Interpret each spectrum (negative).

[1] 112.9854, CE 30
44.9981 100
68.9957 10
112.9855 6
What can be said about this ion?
Composition C2H2NaO4-; not identified further. Another ion of the same compound would help confirm this. Retention 7.2 min.

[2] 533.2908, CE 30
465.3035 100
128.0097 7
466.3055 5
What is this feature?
Composition C28H46NaO6S-; not identified further. Class: Steroids and steroid derivatives. Another ion of the same compound would help confirm this. Retention 7.1 min.

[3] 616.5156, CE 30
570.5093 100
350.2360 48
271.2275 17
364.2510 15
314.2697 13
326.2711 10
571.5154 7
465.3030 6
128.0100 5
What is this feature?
Composition C35H70NO7-; not identified further. Class: Sphingolipids. Retention 7.1 min.

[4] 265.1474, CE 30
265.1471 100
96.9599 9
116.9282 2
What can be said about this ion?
[M-H]- of C12H26O4S: Dodecyl sulfate, CCCCCCCCCCCCOS(=O)(=O)O, or an isomer much like it. Class: Organic sulfuric acids and derivatives. Retention 7.1 min.
Candidates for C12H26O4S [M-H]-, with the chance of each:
  Dodecyl sulfate, CCCCCCCCCCCCOS(=O)(=O)O 0.91
  something else 0.09

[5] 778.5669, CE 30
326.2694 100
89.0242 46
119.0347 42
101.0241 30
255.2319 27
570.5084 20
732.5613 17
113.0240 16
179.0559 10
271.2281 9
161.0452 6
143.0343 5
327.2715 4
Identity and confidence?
Composition C41H80NO12-; not identified further. Retention 7.1 min.

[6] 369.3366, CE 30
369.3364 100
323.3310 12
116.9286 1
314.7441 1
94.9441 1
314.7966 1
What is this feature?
Composition C23H45O3-; not identified further. Class: Fatty Acyls. Retention 7.1 min.

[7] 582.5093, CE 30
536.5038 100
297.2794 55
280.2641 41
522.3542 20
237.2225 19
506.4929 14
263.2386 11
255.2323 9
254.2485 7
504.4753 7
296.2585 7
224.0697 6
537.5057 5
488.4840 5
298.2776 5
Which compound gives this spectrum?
Assigned ions: 536.5038 C34H66NO3-, 297.2794 C19H37O2-, 280.2641 C18H34NO-, 237.2225 C16H29O-. Composition C35H68NO5-; not identified further. Class: Sphingolipids. Retention 7.0 min.

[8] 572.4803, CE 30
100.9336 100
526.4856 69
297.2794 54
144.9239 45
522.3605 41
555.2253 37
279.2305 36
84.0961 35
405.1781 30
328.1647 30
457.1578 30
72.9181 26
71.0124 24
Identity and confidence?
Unknown. Retention 7.0 min.

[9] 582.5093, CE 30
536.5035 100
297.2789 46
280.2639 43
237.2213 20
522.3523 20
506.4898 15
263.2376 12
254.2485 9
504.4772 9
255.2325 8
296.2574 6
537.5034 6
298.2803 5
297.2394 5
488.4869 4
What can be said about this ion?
Main product ions: 536.5035 C34H66NO3-, 297.2789 C19H37O2-, 280.2639 C18H34NO-, 263.2376 C18H31O-, 254.2485 C16H32NO-, 237.2213 C16H29O-. Composition C35H68NO5-; not identified further. Class: Sphingolipids. Retention 7.1 min.

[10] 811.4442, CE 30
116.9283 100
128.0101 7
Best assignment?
Unknown. Retention 7.1 min.

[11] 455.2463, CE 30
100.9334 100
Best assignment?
Unknown. Retention 7.1 min.

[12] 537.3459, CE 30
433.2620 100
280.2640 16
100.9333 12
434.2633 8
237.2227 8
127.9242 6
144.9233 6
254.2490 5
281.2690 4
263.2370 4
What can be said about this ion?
Unassigned. Retention 7.1 min.

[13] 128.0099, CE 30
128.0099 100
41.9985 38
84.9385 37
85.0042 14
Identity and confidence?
Composition C3H2N3O3-; not identified further. Retention 7.2 min.

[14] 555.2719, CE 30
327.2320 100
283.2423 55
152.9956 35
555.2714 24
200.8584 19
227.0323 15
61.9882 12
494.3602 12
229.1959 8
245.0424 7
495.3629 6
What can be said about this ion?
Level 3: LPG 22:6 | C28H45O9P | [M-H]-. Retention 7.0 min.

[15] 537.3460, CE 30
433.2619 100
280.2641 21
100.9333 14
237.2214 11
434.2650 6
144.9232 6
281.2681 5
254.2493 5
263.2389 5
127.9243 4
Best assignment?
Not annotated. Retention 7.0 min.

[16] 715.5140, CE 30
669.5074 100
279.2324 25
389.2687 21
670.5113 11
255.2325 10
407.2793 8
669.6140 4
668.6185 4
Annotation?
Composition C43H71O8-; not identified further. Class: Steroids and steroid derivatives. Retention 7.1 min.

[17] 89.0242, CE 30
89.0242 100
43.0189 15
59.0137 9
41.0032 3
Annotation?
Fragments: 59.0137 C2H3O2-, 43.0189 C2H3O-. Composition C3H5O3-; not identified further. Possibly formed in the source. Retention 7.2 min.

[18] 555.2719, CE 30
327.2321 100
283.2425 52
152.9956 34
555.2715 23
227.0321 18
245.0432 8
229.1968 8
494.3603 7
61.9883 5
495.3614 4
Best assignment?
Main product ions: 327.2321 C22H31O2-, 283.2425 C21H31-. Level 3: LPG 22:6 | C28H45O9P | [M-H]-. Retention 7.2 min.

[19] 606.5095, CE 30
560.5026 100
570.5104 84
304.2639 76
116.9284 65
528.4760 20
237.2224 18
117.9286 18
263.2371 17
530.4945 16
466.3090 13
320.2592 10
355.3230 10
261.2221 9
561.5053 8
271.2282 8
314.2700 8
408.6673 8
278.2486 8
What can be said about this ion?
Composition C37H68NO5-; not identified further. Class: Sphingolipids. Retention 7.2 min.

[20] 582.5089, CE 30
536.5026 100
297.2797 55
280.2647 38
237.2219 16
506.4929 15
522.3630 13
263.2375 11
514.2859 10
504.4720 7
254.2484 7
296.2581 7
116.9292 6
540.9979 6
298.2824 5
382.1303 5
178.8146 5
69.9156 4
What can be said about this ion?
Assigned ions: 536.5026 C34H66NO3-, 297.2797 C19H37O2-. Composition C35H68NO5-; not identified further. Class: Sphingolipids. Retention 7.2 min.

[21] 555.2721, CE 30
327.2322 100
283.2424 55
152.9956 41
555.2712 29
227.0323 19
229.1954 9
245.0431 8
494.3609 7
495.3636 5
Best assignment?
Peaks explained: 327.2322 C22H31O2-, 283.2424 C21H31-. Lipid: LPG 22:6 (C28H45O9P, [M-H]-). Retention 7.2 min.

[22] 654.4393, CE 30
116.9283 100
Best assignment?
No confident match or formula. Retention 7.2 min.

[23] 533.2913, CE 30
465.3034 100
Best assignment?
Unknown. Retention 7.2 min.

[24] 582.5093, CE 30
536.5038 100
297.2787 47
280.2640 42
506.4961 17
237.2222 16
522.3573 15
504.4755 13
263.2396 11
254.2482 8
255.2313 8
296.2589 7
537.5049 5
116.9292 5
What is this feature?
Composition C35H68NO5-; not identified further. Class: Sphingolipids. Retention 7.2 min.

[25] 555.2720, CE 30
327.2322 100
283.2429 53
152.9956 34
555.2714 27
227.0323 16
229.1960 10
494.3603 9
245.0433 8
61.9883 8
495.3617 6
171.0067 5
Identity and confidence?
LPG 22:6, C28H45O9P, [M-H]-; lysophosphatidylglycerol by its class-specific fragments. Retention 7.1 min.

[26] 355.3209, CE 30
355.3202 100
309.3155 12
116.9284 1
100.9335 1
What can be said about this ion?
Composition C22H43O3-; not identified further. Class: Fatty Acyls. Retention 7.2 min.

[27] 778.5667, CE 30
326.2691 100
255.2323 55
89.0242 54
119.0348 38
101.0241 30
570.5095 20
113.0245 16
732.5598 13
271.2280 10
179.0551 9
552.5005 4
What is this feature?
Assigned ions: 570.5095 C34H68NO5-, 326.2691 C19H36NO3-, 255.2323 C16H31O2-, 119.0348 C4H7O4-, 101.0241 C4H5O3-, 89.0242 C3H5O3-. Composition C41H80NO12-; not identified further. Retention 7.1 min.

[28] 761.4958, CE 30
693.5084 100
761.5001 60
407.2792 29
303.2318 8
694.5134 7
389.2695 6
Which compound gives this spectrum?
No annotation. Retention 7.2 min.

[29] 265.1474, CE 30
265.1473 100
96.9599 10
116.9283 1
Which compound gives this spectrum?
[M-H]- of C12H26O4S: Dodecyl sulfate, CCCCCCCCCCCCOS(=O)(=O)O, or an isomer much like it. Class: Organic sulfuric acids and derivatives. Retention 7.2 min.
Candidates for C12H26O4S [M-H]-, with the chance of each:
  Dodecyl sulfate, CCCCCCCCCCCCOS(=O)(=O)O 0.91
  something else 0.09

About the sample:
Organism or sample type: Mus musculus
MS platform: Thermo Orbitrap Exploris 120
Dose: 12 mg/kg
Time: 8 weeks
Material: ileal contents
Treatment: sodium fluoride (gavage)
Strain: C57BL/6J
Extract: 80% methanol-water
Project: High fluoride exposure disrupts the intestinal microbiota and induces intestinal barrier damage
